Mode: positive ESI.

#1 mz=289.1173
strong (>30%): 170.0963 [C12H12N+ loss of C3H5NO4] 216.1017 [C13H14NO2+ loss of C2H3NO2] 272.0909 [C15H14NO4+ loss of NH3]
medium (5-30%): 123.0440 [C7H7O2+ loss of C8H10N2O2] 139.0389 [C7H7O3+ loss of C8H10N2O] 168.0807 [C12H10N+ loss of C3H7NO4] 171.0999 180.0806 [C13H10N+ loss of C2H7NO4] 182.0964 [C13H12N+ loss of C2H5NO4] 188.0706 [C11H10NO2+ loss of C4H7NO2] 198.0913 [C13H12NO+ loss of C2H5NO3] 210.0912 [C14H12NO+ loss of CH5NO3] 217.1050 226.0861 [C14H12NO2+ loss of CH5NO2] 237.1116 273.0944
weak (<5%): 70.0653 [C4H8N+] 84.0807 116.0705 [C5H10NO2+ loss of C10H7NO2] 130.0651 [C9H8N+ loss of C6H9NO4] 146.0618 147.0457 165.0547 195.1019 [C11H15O3+ loss of C4H2N2O] 211.0958 212.0706 [C13H10NO2+ loss of C2H7NO2] 230.1386 255.1223
What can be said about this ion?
The ion is C15H17N2O4+. Class: Harmala alkaloids. Confidence 1.00. tR 1.8 min.

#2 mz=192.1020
strong (>30%): 192.1018 [precursor]
medium (5-30%): 107.9597 133.1012 [C10H13+ loss of CHNO2] 146.0600 [C9H8NO+ loss of C2H6O]
weak (<5%): 58.0659 [C3H8N+ loss of C8H6O2] 59.0495 [C3H7O+ loss of C8H7NO] 91.0551 [C7H7+ loss of C4H7NO2] 105.0699 [C8H9+ loss of C3H5NO2] 106.0661 [C7H8N+ loss of C4H6O2] 107.0864 [C8H11+ loss of C3H3NO2] 108.9624 119.0869 133.0649 [C9H9O+ loss of C2H5NO] 135.0442 [C8H7O2+ loss of C3H7N] 135.0804 [C9H11O+ loss of C2H3NO] 147.0651 147.0821 147.1183 150.0912 [C9H12NO+ loss of C2H2O] 151.9496 159.0506 161.0598 [C10H9O2+ loss of CH5N] 168.9797 169.9619 169.9761 170.9733 175.0779 175.1138
What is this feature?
The ion is C11H14NO2+. Confidence 0.93. tR 1.8 min.

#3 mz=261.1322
strong (>30%): 95.0855 [C7H11+ loss of C5H10O6] 123.0804 141.0912 [C8H13O2+ loss of C4H8O4] 151.0753 [C9H11O2+ loss of C3H10O4] 243.1220 [C12H19O5+ loss of H2O]
medium (5-30%): 79.0542 [C6H7+ loss of C6H14O6] 81.0699 [C6H9+ loss of C6H12O6] 84.0808 99.0440 [C5H7O2+ loss of C7H14O4] 105.0698 [C8H9+ loss of C4H12O6] 121.0662 124.0839 125.0597 [C7H9O2+ loss of C5H12O4] 139.0753 [C8H11O2+ loss of C4H10O4] 159.1015 [C8H15O3+ loss of C4H6O3] 160.0756 167.0704 [C9H11O3+ loss of C3H10O3] 169.0858 [C9H13O3+ loss of C3H8O3] 179.1066 [C11H15O2+ loss of CH6O4] 185.0810 [C9H13O4+ loss of C3H8O2] 187.0965 [C9H15O4+ loss of C3H6O2] 202.0892 207.1016 [C12H15O3+ loss of 3 H2O] 209.1202 225.1153 227.1275 244.1262 261.1317 [precursor]
Best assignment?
Ion C12H21O6+; neutral C12H20O6, RDBE 3; structure open. tR 1.9 min.

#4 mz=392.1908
strong (>30%): 195.1016 [C11H15O3+ loss of C6H15NO6]
medium (5-30%): 86.0964 107.0491 [C7H7O+] 149.0233 [C8H5O3+] 163.0751 [C10H11O2+] 167.0701 [C9H11O3+] 196.1050
weak (<5%): 70.0652 71.0858 84.0808 85.0284 135.0802 150.0267 167.0338 249.1343
Best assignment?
Likely formula C17H26O9 ([M+NH4]+, ion C17H30NO9+). Confidence 0.99. tR 1.8 min.
Chance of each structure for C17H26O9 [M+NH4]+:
  CCC(O)c1cc(OC)c(OC2OC(CO)C(O)C(O)C2O)c(OC)c1 0.26
  none of these 0.74

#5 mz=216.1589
strong (>30%): 86.0600 [C4H8NO+ loss of C7H14O2] 87.0440 [C4H7O2+ loss of C7H15NO] 143.0702 [C7H11O3+ loss of C4H11N] 153.0909 [C9H13O2+ loss of C2H9NO] 194.9436 198.1489 [C11H20NO2+ loss of H2O] 216.1592 [precursor]
medium (5-30%): 69.0701 [C5H9+ loss of C6H13NO3] 72.0809 [C4H10N+ loss of C7H12O3] 79.0543 [C6H7+ loss of C5H15NO3] 85.0283 [C4H5O2+ loss of C7H17NO] 93.0697 [C7H9+ loss of C4H13NO3] 95.0854 [C7H11+ loss of C4H11NO3] 97.0647 [C6H9O+ loss of C5H13NO2] 99.0439 [C5H7O2+ loss of C6H15NO] 107.0853 [C8H11+ loss of C3H11NO3] 111.0803 [C7H11O+ loss of C4H11NO2] 125.0597 125.0962 130.1228 [C7H16NO+ loss of C4H6O2] 135.0804 [C9H11O+ loss of C2H11NO2] 139.0754 [C8H11O2+ loss of C3H11NO] 155.0704 161.0807 181.0858 183.1016 199.0966 199.1523
What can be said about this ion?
Likely formula C11H21NO3 ([M+H]+, ion C11H22NO3+). Confidence 0.89. tR 1.6 min.

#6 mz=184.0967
strong (>30%): 124.0758 [C7H10NO+ loss of C2H4O2] 184.0968 [precursor]
medium (5-30%): 74.0602 [C3H8NO+ loss of C6H6O2] 84.9597 102.9702 110.0600 [C6H8NO+ loss of C3H6O2] 122.0964 [C8H12N+ loss of CH2O3] 125.0598 [C7H9O2+ loss of C2H5NO] 125.0791 138.0914 [C8H12NO+ loss of CH2O2] 143.9968 153.0547 [C8H9O3+ loss of CH5N] 166.0862 [C9H12NO2+ loss of H2O]
weak (<5%): 81.0699 93.0699 95.0854 [C7H11+ loss of C2H3NO3] 96.0808 99.0441 111.0441 113.9637 114.9564 117.9799 121.0648 121.1010 123.0805 139.0758 162.0075 167.0896
Best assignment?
Likely formula C9H13NO3 ([M+H]+, ion C9H14NO3+). Confidence 0.88. tR 1.9 min.
Chance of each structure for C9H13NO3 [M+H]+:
  CC1(C)OC(=O)C2C(=O)NCCC21 0.07
  O=C(O)CC12CCCN1C(=O)CC2 (in silico) 0.04
  none of these 0.89

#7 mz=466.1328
strong (>30%): 124.0393 [C6H6NO2+] 181.0494 [C9H9O4+]
medium (5-30%): 81.0335 [C5H5O+] 106.0287 [C6H4NO+] 109.0284 [C6H5O2+] 182.0530 250.0704 [C12H12NO5+] 268.0807 [C12H14NO6+ loss of C9H10O5]
weak (<5%): 69.0338 84.0807 85.0284 97.0284 116.0705 127.0405 131.0492 137.0597 140.0469 151.0757 155.0706 163.0750 269.0834
What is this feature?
Likely formula C21H23NO11 ([M+H]+, ion C21H24NO11+). Class: Tannins. Confidence 0.98. tR 1.8 min.

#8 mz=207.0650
strong (>30%): 91.0541 [C7H7+ loss of C4H4O4] 119.0492 [C8H7O+ loss of C3H4O3] 147.0441 [C9H7O2+ loss of C2H4O2] 175.0389 [C10H7O3+ loss of CH4O] 207.0650 [precursor]
medium (5-30%): 84.9597 102.9703 120.0527 121.0649 [C8H9O+ loss of C3H2O3] 123.0807 124.0838 143.9968 148.0495 149.0597 [C9H9O2+ loss of C2H2O2] 149.0963 151.0751 [C9H11O2+ loss of C2O2] 152.0791 161.0593 [C10H9O2+ loss of CH2O2] 162.0568 176.0423 178.0625 [C10H10O3+•] 179.0339 [C9H7O4+ loss of C2H4] 179.0700 [C10H11O3+ loss of CO] 184.9693 189.0548 [C11H9O3+ loss of H2O] 192.0417 [C10H8O4+•] 194.0576 [C10H10O4+•] 203.9413
What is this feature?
The ion is C11H11O4+. Class: Cinnamic acids and derivatives. Confidence 1.00. tR 1.6 min.

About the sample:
Organism or sample type: Homo sapiens
Mass spectrometer: Q Exactive
Study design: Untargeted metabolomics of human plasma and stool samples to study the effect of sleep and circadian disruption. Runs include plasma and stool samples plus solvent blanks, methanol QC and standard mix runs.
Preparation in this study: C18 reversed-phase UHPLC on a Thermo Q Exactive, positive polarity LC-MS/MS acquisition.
Method: C18 RP-UHPLC, positive mode, Q Exactive
Material: feces
Dataset: ONR HumanStudy
Repository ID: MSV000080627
